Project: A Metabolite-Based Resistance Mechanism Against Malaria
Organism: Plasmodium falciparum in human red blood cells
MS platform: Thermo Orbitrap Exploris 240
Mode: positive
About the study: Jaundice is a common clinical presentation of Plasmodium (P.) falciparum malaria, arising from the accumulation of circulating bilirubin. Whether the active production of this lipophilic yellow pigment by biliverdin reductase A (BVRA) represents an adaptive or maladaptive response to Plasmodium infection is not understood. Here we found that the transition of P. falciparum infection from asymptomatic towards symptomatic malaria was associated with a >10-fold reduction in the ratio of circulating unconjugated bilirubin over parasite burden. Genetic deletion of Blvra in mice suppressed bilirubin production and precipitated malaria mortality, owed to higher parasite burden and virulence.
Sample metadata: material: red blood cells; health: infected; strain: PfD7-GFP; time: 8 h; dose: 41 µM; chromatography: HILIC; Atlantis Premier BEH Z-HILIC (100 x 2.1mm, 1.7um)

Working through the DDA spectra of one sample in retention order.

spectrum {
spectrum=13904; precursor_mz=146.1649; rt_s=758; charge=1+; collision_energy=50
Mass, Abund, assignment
58.065, 62, C3H8N+
72.081, 999, C4H10N+ from *CCCCN
75.092, 55, C3H11N2+
84.081, 70, 
112.112, 196, 
129.138, 102, C7H17N2+
146.165, 148, precursor
}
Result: spermidine, C7H19N3, [M+H]+, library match (level 2). SMILES NCCCCNCCCN. Class: Organic nitrogen compounds > Organonitrogen compounds.

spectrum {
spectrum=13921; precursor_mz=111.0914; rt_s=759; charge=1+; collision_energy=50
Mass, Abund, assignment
42.034, 10, C2H4N+
43.054, 11, C3H7+
70.065, 182, C4H8N+
96.069, 9, 
111.092, 999, precursor
}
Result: Ion formula C6H11N2+; adduct and structure open.

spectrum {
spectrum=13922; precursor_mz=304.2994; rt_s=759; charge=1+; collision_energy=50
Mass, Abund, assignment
58.065, 355, C3H8N+
91.054, 999, C7H7+
212.237, 184, C14H30N+
304.300, 572, precursor
}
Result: [M]+ of C21H38N: Benzododecinium, CCCCCCCCCCCC[N+](C)(C)Cc1ccccc1, or an isomer much like it. Likely class: Benzene and substituted derivatives.
Chance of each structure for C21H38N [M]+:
Benzododecinium, CCCCCCCCCCCC[N+](C)(C)Cc1ccccc1 (97%)
something else (3%)

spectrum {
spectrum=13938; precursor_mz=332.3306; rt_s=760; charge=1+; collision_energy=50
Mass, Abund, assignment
58.065, 362, C3H8N+
91.054, 999, C7H7+
240.268, 224, C16H34N+
332.331, 852, precursor
}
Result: [M]+ of C23H42N: Benzyl-dimethyl-tetradecylammonium, CCCCCCCCCCCCCC[N+](C)(C)Cc1ccccc1, or an isomer much like it.
Chance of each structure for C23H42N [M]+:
Benzyl-dimethyl-tetradecylammonium, CCCCCCCCCCCCCC[N+](C)(C)Cc1ccccc1 (97%)
something else (3%)

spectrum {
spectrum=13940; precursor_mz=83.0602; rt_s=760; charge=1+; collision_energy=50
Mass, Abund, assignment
42.034, 999, C2H4N+
83.060, 305, precursor
}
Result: Ion formula C4H7N2+; adduct and structure open.

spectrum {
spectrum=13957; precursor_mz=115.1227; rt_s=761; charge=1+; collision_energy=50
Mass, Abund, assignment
55.054, 265, C4H7+
70.065, 91, C4H8N+
72.081, 999, C4H10N+
115.123, 118, precursor
}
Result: C6H15N2+; most likely C6H14N2 as [M+H]+. No structure assigned.
Chance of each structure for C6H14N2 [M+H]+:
2,4,5-trimethylimidazolidine, CC1NC(C)C(C)N1 (5%)
2-methyl-1,3-diazepane, CC1NCCCCN1 (4%)
N'-ethenylbutane-1,4-diamine, C=CNCCCCN (4%)
2-(aziridin-1-yl)-2-methylpropan-1-amine, CC(C)(CN)N1CC1 (3%)
something else (84%)

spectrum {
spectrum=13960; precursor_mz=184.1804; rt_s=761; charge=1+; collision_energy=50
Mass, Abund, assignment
53.044, 346, 
72.081, 999, C4H10N+
96.081, 321, C6H10N+
98.984, 308, 
113.107, 710, C6H13N2+
}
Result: Ion formula C10H22N3+; adduct and structure open.
Chance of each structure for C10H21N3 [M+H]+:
N'-(3,4,5,6-tetrahydro-2H-azepin-7-yl)butane-1,4-diamine, NCCCCNC1=NCCCCC1 (6%)
CN(C)CCN(C)C1C=CNCC1 (in silico) (4%)
something else (90%)

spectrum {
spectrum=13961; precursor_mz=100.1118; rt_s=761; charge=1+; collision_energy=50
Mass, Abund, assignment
55.054, 144, C4H7+
83.086, 99, C6H11+
93.098, 59, 
100.112, 999, precursor
}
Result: Ion formula C6H14N+; adduct and structure open.
